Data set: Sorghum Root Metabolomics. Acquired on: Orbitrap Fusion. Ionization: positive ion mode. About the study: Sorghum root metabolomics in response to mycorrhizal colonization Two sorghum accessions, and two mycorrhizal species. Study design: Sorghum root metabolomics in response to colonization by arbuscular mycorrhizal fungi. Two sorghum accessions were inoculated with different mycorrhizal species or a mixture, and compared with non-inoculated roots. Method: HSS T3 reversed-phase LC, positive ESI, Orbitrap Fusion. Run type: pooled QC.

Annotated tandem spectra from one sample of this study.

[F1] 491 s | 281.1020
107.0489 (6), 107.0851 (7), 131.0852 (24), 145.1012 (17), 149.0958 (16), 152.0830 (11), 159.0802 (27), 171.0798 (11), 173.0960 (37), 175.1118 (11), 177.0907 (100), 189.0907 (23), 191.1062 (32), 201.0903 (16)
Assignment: C14H17O6+; most likely C14H16O6 as [M+H]+. No structure assigned.
Peak assignments: 107.0489 C7H7O+ (loss of C7H10O5); 107.0851 C8H11+ (loss of C6H6O6); 131.0852 C10H11+ (loss of C4H6O6); 145.1012 C11H13+ (loss of C3H4O6); 149.0958 C10H13O+ (loss of C4H4O5); 152.0830 C9H12O2+•; 159.0802 C11H11O+ (loss of C3H6O5); 171.0798 C12H11O+ (loss of C2H6O5); 173.0960 C12H13O+ (loss of C2H4O5); 175.1118 C12H15O+ (loss of C2H2O5); 177.0907 C11H13O2+ (loss of C3H4O4); 189.0907 C12H13O2+ (loss of C2H4O4); 191.1062 C12H15O2+ (loss of C2H2O4); 201.0903 C13H13O2+ (loss of CH4O4)

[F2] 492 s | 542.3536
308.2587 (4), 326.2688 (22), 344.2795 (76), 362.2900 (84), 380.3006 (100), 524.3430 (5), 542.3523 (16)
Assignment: C25H52NO11+; most likely C25H51NO11 as [M+H]+. No structure assigned.
Peak assignments: 344.2795 C19H38NO4+ (loss of C6H14O7); 362.2900 C19H40NO5+ (loss of C6H12O6); 380.3006 C19H42NO6+ (loss of C6H10O5); 542.3523 C25H52NO11+ (precursor)

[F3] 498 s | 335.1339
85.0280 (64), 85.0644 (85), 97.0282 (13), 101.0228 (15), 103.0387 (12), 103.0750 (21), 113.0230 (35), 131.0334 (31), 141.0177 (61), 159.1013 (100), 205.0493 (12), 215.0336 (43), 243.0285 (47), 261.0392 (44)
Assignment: Ion formula C14H23O9+; adduct and structure open.
Peak assignments: 85.0280 C4H5O2+; 85.0644 C5H9O+; 97.0282 C5H5O2+; 101.0228 C4H5O3+; 103.0387 C4H7O3+; 103.0750 C5H11O2+; 113.0230 C5H5O3+; 131.0334 C5H7O4+; 141.0177 C6H5O4+ (loss of C8H18O5); 159.1013 C8H15O3+ (loss of C6H8O6); 205.0493 C11H9O4+ (loss of C3H14O5)

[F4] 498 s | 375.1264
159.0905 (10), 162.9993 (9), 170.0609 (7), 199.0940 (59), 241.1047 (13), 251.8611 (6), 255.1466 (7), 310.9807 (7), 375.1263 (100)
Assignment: C14H24NaO10+; most likely C14H24O10 as [M+Na]+. No structure assigned.
Peak assignments: 199.0940 C8H16NaO4+ (loss of C6H8O6); 241.1047 C10H18NaO5+ (loss of C4H6O5); 375.1263 C14H24NaO10+ (precursor)

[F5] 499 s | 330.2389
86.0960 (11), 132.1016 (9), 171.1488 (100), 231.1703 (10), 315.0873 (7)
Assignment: C16H32N3O4+; most likely C16H31N3O4 as [M+H]+. No structure assigned.
Peak assignments: 86.0960 C5H12N+; 132.1016 C6H14NO2+ (loss of C10H18N2O2); 171.1488 C9H19N2O+ (loss of C7H13NO3); 231.1703 C11H23N2O3+ (loss of C5H9NO)
Chance of each structure for C16H31N3O4 [M+H]+: Val-Val-Ile, CCC(C)C(NC(=O)C(NC(=O)C(N)C(C)C)C(C)C)C(=O)O, p=25%; Val-Val-Leu, CC(C)CC(NC(=O)C(NC(=O)C(N)C(C)C)C(C)C)C(=O)O, p=16%; none of these, p=59%

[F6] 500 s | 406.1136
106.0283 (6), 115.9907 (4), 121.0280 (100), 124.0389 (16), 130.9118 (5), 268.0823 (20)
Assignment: C19H20NO9+; most likely C19H19NO9 as [M+H]+. No structure assigned.
Peak assignments: 106.0283 C6H4NO+; 121.0280 C7H5O2+; 124.0389 C6H6NO2+
Chance of each structure for C19H19NO9 [M+H]+: O=C(OCC1OC(OC(=O)c2ccc(O)cc2)C(O)C(O)C1O)c1cccnc1 (in silico), p=16%; O=C(OCC1OC(OC(=O)c2cccnc2)C(O)C(O)C1O)c1ccc(O)cc1 (in silico), p=3%; none of these, p=81%

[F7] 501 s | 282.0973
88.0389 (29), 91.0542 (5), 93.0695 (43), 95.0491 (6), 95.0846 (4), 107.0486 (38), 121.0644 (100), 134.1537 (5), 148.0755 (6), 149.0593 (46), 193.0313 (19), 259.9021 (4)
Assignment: C13H16NO6+; most likely C13H15NO6 as [M+H]+. No structure assigned. Class: Carboxylic acids and derivatives.
Peak assignments: 88.0389 C3H6NO2+ (loss of C10H10O4); 91.0542 C7H7+ (loss of C6H9NO6); 93.0695 C7H9+ (loss of C6H7NO6); 95.0491 C6H7O+ (loss of C7H9NO5); 95.0846 C7H11+ (loss of C6H5NO6); 107.0486 C7H7O+ (loss of C6H9NO5); 121.0644 C8H9O+ (loss of C5H7NO5); 148.0755 C9H10NO+ (loss of C4H6O5); 149.0593 C9H9O2+ (loss of C4H7NO4)

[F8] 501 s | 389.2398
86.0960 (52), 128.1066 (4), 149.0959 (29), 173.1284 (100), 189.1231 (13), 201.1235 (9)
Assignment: C17H33N4O6+; most likely C17H32N4O6 as [M+H]+. No structure assigned. Class: Polypeptides.
Peak assignments: 86.0960 C5H12N+; 128.1066 C7H14NO+; 149.0959 C10H13O+; 173.1284 C8H17N2O2+; 189.1231 C8H17N2O3+; 201.1235 C9H17N2O3+ (loss of C8H16N2O3)
Chance of each structure for C17H32N4O6 [M+H]+: CC(C)CC(NC(=O)C(N)CO)C(=O)NC(CC(C)C)C(=O)NCC(=O)O (in silico), p=12%; CCC(C)C(NC(=O)C(N)CO)C(=O)NC(CC(C)C)C(=O)NCC(=O)O (in silico), p=3%; none of these, p=85%

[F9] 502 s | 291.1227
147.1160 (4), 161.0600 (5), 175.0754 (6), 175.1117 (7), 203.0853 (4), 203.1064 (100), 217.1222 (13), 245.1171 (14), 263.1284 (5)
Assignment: C16H19O5+; most likely C16H18O5 as [M+H]+. No structure assigned.
Peak assignments: 147.1160 C11H15+ (loss of C5H4O5); 161.0600 C10H9O2+ (loss of C6H10O3); 175.0754 C11H11O2+ (loss of C5H8O3); 175.1117 C12H15O+ (loss of C4H4O4); 203.1064 C13H15O2+ (loss of C3H4O3); 217.1222 C14H17O2+ (loss of C2H2O3); 245.1171 C15H17O3+ (loss of CH2O2)
Chance of each structure for C16H18O5 [M+H]+: Oidiolactone L, CC12CCCC3(C)c4cc(=O)occ4C(O)C(OC1=O)C23, p=17%; CC=CC12C(=O)OC3(C)OC4(C)OC(=O)C(=CC1C)C4C32, p=6%; none of these, p=77%

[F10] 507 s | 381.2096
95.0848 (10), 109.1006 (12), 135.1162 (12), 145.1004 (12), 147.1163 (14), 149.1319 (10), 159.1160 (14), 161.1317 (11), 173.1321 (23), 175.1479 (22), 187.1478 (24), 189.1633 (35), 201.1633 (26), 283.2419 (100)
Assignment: Best ion formula, uncertain: C21H33O4S+. Class: Steroids and steroid derivatives.
Peak assignments: 95.0848 C7H11+; 109.1006 C8H13+; 135.1162 C10H15+; 145.1004 C11H13+; 147.1163 C11H15+; 149.1319 C11H17+; 159.1160 C12H15+; 161.1317 C12H17+; 173.1321 C13H17+; 175.1479 C13H19+; 187.1478 C14H19+ (loss of C7H14O4S); 189.1633 C14H21+ (loss of C7H12O4S); 201.1633 C15H21+ (loss of C6H12O4S); 283.2419 C21H31+ (loss of H2O4S)

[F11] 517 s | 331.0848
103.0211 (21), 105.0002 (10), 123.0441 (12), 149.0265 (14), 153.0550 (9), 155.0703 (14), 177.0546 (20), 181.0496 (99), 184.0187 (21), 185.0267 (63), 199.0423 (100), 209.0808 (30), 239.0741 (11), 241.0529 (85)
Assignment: C14H19O7S+; most likely C14H18O7S as [M+H]+. No structure assigned. Class: Organooxygen compounds.
Peak assignments: 103.0211 C4H7OS+; 105.0002 C3H5O2S+; 123.0441 C7H7O2+; 149.0265 C5H9O3S+ (loss of C9H10O4); 153.0550 C8H9O3+ (loss of C6H10O4S); 155.0703 C8H11O3+ (loss of C6H8O4S); 177.0546 C10H9O3+ (loss of C4H10O4S); 181.0496 C9H9O4+ (loss of C5H10O3S); 184.0187 C8H8O3S+•; 185.0267 C8H9O3S+ (loss of C6H10O4); 199.0423 C9H11O3S+ (loss of C5H8O4); 209.0808 C11H13O4+ (loss of C3H6O3S); 241.0529 C11H13O4S+ (loss of C3H6O3)
Chance of each structure for C14H18O7S [M+H]+: COc1cc(C(=O)CCSCC(O)C(=O)O)cc(OC)c1O (in silico), p=15%; none of these, p=85%

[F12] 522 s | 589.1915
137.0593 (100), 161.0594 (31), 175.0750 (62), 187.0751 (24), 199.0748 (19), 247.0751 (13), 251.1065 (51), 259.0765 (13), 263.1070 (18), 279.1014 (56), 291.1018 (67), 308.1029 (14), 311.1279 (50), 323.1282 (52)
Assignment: Ion formula C29H33O13+; adduct and structure open.
Peak assignments: 137.0593 C8H9O2+; 161.0594 C10H9O2+; 175.0750 C11H11O2+; 187.0751 C12H11O2+; 199.0748 C13H11O2+; 247.0751 C17H11O2+; 251.1065 C17H15O2+; 279.1014 C18H15O3+; 308.1029 C19H16O4+•

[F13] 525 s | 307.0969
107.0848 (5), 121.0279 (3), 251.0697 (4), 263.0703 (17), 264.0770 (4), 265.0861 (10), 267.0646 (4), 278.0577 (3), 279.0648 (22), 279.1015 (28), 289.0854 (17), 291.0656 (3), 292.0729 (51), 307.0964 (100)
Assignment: Ion formula C19H15O4+; adduct and structure open.
Peak assignments: 121.0279 C7H5O2+ (loss of C12H10O2); 251.0697 C16H11O3+ (loss of C3H4O); 263.0703 C17H11O3+ (loss of C2H4O); 267.0646 C16H11O4+ (loss of C3H4); 279.0648 C17H11O4+ (loss of C2H4); 279.1015 C18H15O3+ (loss of CO); 289.0854 C19H13O3+ (loss of H2O); 292.0729 C18H12O4+•; 307.0964 C19H15O4+ (precursor)

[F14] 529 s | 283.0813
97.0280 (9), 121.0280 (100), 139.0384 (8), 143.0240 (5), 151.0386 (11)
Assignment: Ion formula C13H15O7+; adduct and structure open.
Peak assignments: 97.0280 C5H5O2+ (loss of C8H10O5); 121.0280 C7H5O2+ (loss of C6H10O5); 139.0384 C7H7O3+ (loss of C6H8O4); 151.0386 C8H7O3+ (loss of C5H8O4)

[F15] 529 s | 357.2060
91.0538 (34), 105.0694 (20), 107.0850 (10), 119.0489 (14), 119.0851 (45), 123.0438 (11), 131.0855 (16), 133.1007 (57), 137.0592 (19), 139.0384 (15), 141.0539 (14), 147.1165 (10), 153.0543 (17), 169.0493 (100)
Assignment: Ion formula C22H29O4+; adduct and structure open. Class: Prenol lipids.
Peak assignments: 91.0538 C7H7+; 105.0694 C8H9+; 107.0850 C8H11+; 119.0489 C8H7O+; 119.0851 C9H11+; 123.0438 C7H7O2+; 131.0855 C10H11+; 133.1007 C10H13+; 137.0592 C8H9O2+; 139.0384 C7H7O3+; 141.0539 C7H9O3+; 147.1165 C11H15+; 153.0543 C8H9O3+; 169.0493 C8H9O4+ (loss of C14H20)

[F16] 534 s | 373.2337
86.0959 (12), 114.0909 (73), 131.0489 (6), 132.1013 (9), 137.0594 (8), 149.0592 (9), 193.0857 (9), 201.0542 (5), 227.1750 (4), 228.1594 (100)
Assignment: C18H33N2O6+; most likely C18H32N2O6 as [M+H]+. No structure assigned.
Peak assignments: 86.0959 C5H12N+; 114.0909 C6H12NO+; 131.0489 C9H7O+; 132.1013 C6H14NO2+; 137.0594 C8H9O2+; 149.0592 C9H9O2+; 193.0857 C11H13O3+ (loss of C7H20N2O3); 201.0542 C12H9O3+ (loss of C6H24N2O3); 227.1750 C12H23N2O2+ (loss of C6H10O4); 228.1594 C12H22NO3+ (loss of C6H11NO3)

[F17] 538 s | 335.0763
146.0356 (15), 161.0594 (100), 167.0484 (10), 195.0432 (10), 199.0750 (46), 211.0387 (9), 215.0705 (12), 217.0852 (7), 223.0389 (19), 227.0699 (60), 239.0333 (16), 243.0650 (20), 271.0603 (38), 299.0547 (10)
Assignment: C16H15O8+; most likely C16H14O8 as [M+H]+. No structure assigned.
Peak assignments: 146.0356 C9H6O2+•; 161.0594 C10H9O2+ (loss of C6H6O6); 167.0484 C12H7O+ (loss of C4H8O7); 195.0432 C13H7O2+ (loss of C3H8O6); 199.0750 C13H11O2+ (loss of C3H4O6); 211.0387 C13H7O3+ (loss of C3H8O5); 215.0705 C13H11O3+ (loss of C3H4O5); 217.0852 C13H13O3+ (loss of C3H2O5); 227.0699 C14H11O3+ (loss of C2H4O5); 243.0650 C14H11O4+ (loss of C2H4O4); 299.0547 C16H11O6+ (loss of 2 H2O)

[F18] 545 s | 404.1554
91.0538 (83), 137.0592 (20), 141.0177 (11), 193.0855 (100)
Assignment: C17H26NO10+; most likely C17H22O10 as [M+NH4]+. No structure assigned. Class: Organooxygen compounds.
Peak assignments: 91.0538 C7H7+; 137.0592 C8H9O2+; 141.0177 C6H5O4+; 193.0855 C11H13O3+
Chance of each structure for C17H22O10 [M+NH4]+: O=C(Cc1ccccc1)OCC(CO)OC1OC(C(=O)O)C(O)C(O)C1O (in silico), p=7%; O=C(Cc1ccccc1)OCC(O)COC1OC(C(=O)O)C(O)C(O)C1O (in silico), p=4%; none of these, p=89%

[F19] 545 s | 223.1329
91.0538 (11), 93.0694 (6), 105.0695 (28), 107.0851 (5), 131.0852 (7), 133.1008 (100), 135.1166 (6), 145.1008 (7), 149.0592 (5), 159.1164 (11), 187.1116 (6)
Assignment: Ion formula C13H19O3+; adduct and structure open.
Peak assignments: 91.0538 C7H7+ (loss of C6H12O3); 93.0694 C7H9+ (loss of C6H10O3); 105.0695 C8H9+ (loss of C5H10O3); 107.0851 C8H11+ (loss of C5H8O3); 131.0852 C10H11+ (loss of C3H8O3); 133.1008 C10H13+ (loss of C3H6O3); 135.1166 C10H15+ (loss of C3H4O3); 145.1008 C11H13+ (loss of C2H6O3); 149.0592 C9H9O2+ (loss of C4H10O); 159.1164 C12H15+ (loss of CH2O2 + H2O); 187.1116 C13H15O+ (loss of 2 H2O)

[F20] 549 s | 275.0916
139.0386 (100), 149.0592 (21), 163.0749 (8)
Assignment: C15H15O5+; most likely C15H14O5 as [M+H]+. No structure assigned. Class: Flavonoids.
Peak assignments: 139.0386 C7H7O3+ (loss of C8H8O2); 149.0592 C9H9O2+ (loss of C6H6O3); 163.0749 C10H11O2+ (loss of C5H4O3)
Chance of each structure for C15H14O5 [M+H]+: Luteoliflavan, Oc1cc(O)c2c(c1)OC(c1ccc(O)c(O)c1)CC2, p=12%; Afzelechin, Oc1ccc(C2Oc3cc(O)cc(O)c3CC2O)cc1, p=12%; none of these, p=76%

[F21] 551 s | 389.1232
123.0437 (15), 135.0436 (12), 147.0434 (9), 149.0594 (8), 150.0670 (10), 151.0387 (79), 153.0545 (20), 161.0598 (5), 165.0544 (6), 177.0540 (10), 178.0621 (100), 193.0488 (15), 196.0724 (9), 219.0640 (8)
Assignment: C20H21O8+; most likely C20H20O8 as [M+H]+. No structure assigned.
Peak assignments: 123.0437 C7H7O2+; 135.0436 C8H7O2+; 147.0434 C9H7O2+; 149.0594 C9H9O2+; 151.0387 C8H7O3+; 153.0545 C8H9O3+; 161.0598 C10H9O2+; 165.0544 C9H9O3+; 177.0540 C10H9O3+; 178.0621 C10H10O3+•; 193.0488 C10H9O4+ (loss of C10H12O4); 219.0640 C12H11O4+ (loss of C8H10O4)
Chance of each structure for C20H20O8 [M+H]+: COc1cc(C2Oc3cc(C=CC=O)cc(OC)c3OC2CO)cc(O)c1O, p=22%; none of these, p=78%

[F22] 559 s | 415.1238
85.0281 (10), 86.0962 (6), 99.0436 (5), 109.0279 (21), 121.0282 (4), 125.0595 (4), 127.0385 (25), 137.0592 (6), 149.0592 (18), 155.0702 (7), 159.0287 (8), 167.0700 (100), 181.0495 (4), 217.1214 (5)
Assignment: C18H23O11+; most likely C18H22O11 as [M+H]+. No structure assigned.
Peak assignments: 85.0281 C4H5O2+; 99.0436 C5H7O2+; 109.0279 C6H5O2+; 121.0282 C7H5O2+; 125.0595 C7H9O2+; 127.0385 C6H7O3+; 137.0592 C8H9O2+; 149.0592 C9H9O2+; 155.0702 C8H11O3+; 159.0287 C6H7O5+; 167.0700 C9H11O3+; 181.0495 C9H9O4+; 217.1214 C14H17O2+ (loss of C4H6O9)

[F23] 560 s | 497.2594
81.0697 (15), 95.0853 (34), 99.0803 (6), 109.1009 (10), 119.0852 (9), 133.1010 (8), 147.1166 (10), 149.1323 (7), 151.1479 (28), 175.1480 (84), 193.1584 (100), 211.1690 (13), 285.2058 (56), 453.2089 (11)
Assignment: C22H41O12+; most likely C22H40O12 as [M+H]+. No structure assigned. Class: Fatty Acyls.
Peak assignments: 81.0697 C6H9+; 95.0853 C7H11+; 99.0803 C6H11O+; 109.1009 C8H13+; 119.0852 C9H11+; 133.1010 C10H13+; 147.1166 C11H15+; 149.1323 C11H17+; 151.1479 C11H19+; 175.1480 C13H19+; 193.1584 C13H21O+; 211.1690 C13H23O2+; 285.2058 C16H29O4+

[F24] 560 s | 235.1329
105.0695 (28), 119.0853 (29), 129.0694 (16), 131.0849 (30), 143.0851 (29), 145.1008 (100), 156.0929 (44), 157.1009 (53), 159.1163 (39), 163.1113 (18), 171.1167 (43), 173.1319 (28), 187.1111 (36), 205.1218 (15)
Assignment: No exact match. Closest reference: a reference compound, CC1C(=O)CC2C3CCC(C(=O)O)C12CC3(C)CO ([M+H-H2O]+ 249.1485), shifted by -14.0157 (-CH2). Ion formula C14H19O3+. The formula is firmer than the structure.
Peak assignments: 105.0695 C8H9+ (loss of C6H10O3); 119.0853 C9H11+ (loss of C5H8O3); 129.0694 C10H9+ (loss of C4H10O3); 131.0849 C10H11+ (loss of C4H8O3); 143.0851 C11H11+ (loss of C3H8O3); 145.1008 C11H13+ (loss of C3H6O3); 156.0929 C12H12+•; 157.1009 C12H13+ (loss of C2H6O3); 159.1163 C12H15+ (loss of C2H4O3); 171.1167 C13H15+ (loss of CH2O2 + H2O); 173.1319 C13H17+ (loss of CH2O3); 205.1218 C13H17O2+ (loss of CH2O)

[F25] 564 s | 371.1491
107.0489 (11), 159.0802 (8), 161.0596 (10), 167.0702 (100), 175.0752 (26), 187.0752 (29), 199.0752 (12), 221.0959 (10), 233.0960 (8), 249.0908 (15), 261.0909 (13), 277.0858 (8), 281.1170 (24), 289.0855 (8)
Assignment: Best ion formula, uncertain: C21H23O6+.
Peak assignments: 107.0489 C7H7O+; 159.0802 C11H11O+; 161.0596 C10H9O2+; 167.0702 C9H11O3+; 175.0752 C11H11O2+ (loss of C10H12O4); 187.0752 C12H11O2+ (loss of C9H12O4); 199.0752 C13H11O2+ (loss of C8H12O4); 221.0959 C16H13O+ (loss of C5H10O5); 233.0960 C17H13O+ (loss of C4H10O5); 249.0908 C17H13O2+ (loss of C4H10O4); 261.0909 C18H13O2+ (loss of C3H10O4); 277.0858 C18H13O3+ (loss of C3H10O3); 281.1170 C18H17O3+ (loss of C3H6O3); 289.0855 C19H13O3+ (loss of C2H10O3)

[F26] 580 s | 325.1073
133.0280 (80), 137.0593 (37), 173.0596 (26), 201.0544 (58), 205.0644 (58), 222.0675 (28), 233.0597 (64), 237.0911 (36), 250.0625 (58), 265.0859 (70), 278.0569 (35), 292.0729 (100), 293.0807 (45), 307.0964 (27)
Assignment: Ion formula C19H17O5+; adduct and structure open.
Peak assignments: 133.0280 C8H5O2+ (loss of C11H12O3); 137.0593 C8H9O2+ (loss of C11H8O3); 173.0596 C11H9O2+ (loss of C8H8O3); 201.0544 C12H9O3+ (loss of C7H8O2); 205.0644 C15H9O+ (loss of C4H8O4); 222.0675 C15H10O2+•; 233.0597 C16H9O2+ (loss of C3H8O3); 237.0911 C16H13O2+ (loss of C3H4O3); 250.0625 C16H10O3+•; 265.0859 C17H13O3+ (loss of C2H4O2); 278.0569 C17H10O4+•; 292.0729 C18H12O4+•; 293.0807 C18H13O4+ (loss of CH4O); 307.0964 C19H15O4+ (loss of H2O)

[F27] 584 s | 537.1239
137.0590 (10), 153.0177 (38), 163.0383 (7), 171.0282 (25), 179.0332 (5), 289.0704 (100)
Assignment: C24H25O14+; most likely C24H24O14 as [M+H]+. No structure assigned. Class: Flavonoids.
Peak assignments: 137.0590 C8H9O2+; 153.0177 C7H5O4+; 163.0383 C9H7O3+; 171.0282 C7H7O5+; 179.0332 C9H7O4+; 289.0704 C15H13O6+
Chance of each structure for C24H24O14 [M+H]+: O=C(O)CC(=O)OCC1OC(Oc2cc(O)c3c(c2)OC(c2ccc(O)c(O)c2)CC3=O)C(O)C(O)C1O, p=45%; O=C(O)CC(=O)OCC1OC(Oc2ccc3c(c2O)OC(c2ccc(O)c(O)c2)CC3=O)C(O)C(O)C1O (in silico), p=5%; O=C(O)CC(=O)OCC1OC(Oc2ccc(C3CC(=O)c4c(O)cc(O)cc4O3)cc2O)C(O)C(O)C1O (in silico), p=3%; none of these, p=47%

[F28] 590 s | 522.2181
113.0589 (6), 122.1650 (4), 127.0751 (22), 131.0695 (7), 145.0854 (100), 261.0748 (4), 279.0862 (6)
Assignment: Best ion formula, uncertain: C22H36NO13+.
Peak assignments: 113.0589 C6H9O2+; 127.0751 C7H11O2+; 131.0695 C6H11O3+; 145.0854 C7H13O3+; 261.0748 C14H13O5+; 279.0862 C14H15O6+

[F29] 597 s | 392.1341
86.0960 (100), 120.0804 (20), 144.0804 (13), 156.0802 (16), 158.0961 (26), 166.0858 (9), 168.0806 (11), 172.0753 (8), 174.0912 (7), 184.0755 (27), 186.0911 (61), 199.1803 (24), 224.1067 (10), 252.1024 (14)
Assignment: Best ion formula, uncertain: C19H22NO8+.
Peak assignments: 86.0960 C5H12N+; 120.0804 C8H10N+; 144.0804 C10H10N+; 156.0802 C11H10N+; 158.0961 C11H12N+; 166.0858 C9H12NO2+; 168.0806 C12H10N+; 172.0753 C11H10NO+; 174.0912 C11H12NO+; 184.0755 C12H10NO+; 186.0911 C12H12NO+; 224.1067 C15H14NO+ (loss of C4H8O7)

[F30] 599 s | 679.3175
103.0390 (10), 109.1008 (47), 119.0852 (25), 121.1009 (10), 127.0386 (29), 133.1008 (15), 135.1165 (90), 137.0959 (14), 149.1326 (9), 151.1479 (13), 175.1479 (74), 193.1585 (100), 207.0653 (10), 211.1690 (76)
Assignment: Ion formula C31H51O16+; adduct and structure open.
Peak assignments: 103.0390 C4H7O3+; 109.1008 C8H13+; 119.0852 C9H11+; 121.1009 C9H13+; 127.0386 C6H7O3+; 133.1008 C10H13+; 135.1165 C10H15+; 137.0959 C9H13O+; 149.1326 C11H17+; 151.1479 C11H19+; 175.1479 C13H19+; 193.1585 C13H21O+; 207.0653 C11H11O4+; 211.1690 C13H23O2+

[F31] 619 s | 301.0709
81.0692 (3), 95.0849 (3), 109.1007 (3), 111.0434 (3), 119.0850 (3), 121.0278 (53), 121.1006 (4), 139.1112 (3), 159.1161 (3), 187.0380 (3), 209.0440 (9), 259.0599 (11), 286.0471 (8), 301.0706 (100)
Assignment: Ion formula C16H13O6+; adduct and structure open.
Peak assignments: 111.0434 C6H7O2+ (loss of C10H6O4); 121.0278 C7H5O2+ (loss of C9H8O4); 187.0380 C11H7O3+ (loss of C5H6O3); 209.0440 C10H9O5+ (loss of C6H4O); 259.0599 C14H11O5+ (loss of C2H2O); 286.0471 C15H10O6+•; 301.0706 C16H13O6+ (precursor)

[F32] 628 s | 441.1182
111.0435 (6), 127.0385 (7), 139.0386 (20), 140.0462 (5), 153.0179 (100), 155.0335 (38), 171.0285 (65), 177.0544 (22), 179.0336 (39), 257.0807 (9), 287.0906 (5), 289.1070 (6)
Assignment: C23H21O9+; most likely C23H20O9 as [M+H]+. No structure assigned.
Peak assignments: 111.0435 C6H7O2+; 127.0385 C6H7O3+; 139.0386 C7H7O3+; 153.0179 C7H5O4+; 155.0335 C7H7O4+; 171.0285 C7H7O5+; 177.0544 C10H9O3+; 179.0336 C9H7O4+; 257.0807 C15H13O4+ (loss of C8H8O5); 287.0906 C16H15O5+ (loss of C7H6O4); 289.1070 C16H17O5+ (loss of C7H4O4)

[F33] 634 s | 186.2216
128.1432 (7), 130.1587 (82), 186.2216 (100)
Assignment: Ion formula C12H28N+; adduct and structure open. Class: Organonitrogen compounds.
Peak assignments: 128.1432 C8H18N+ (loss of C4H10); 130.1587 C8H20N+ (loss of C4H8); 186.2216 C12H28N+ (precursor)
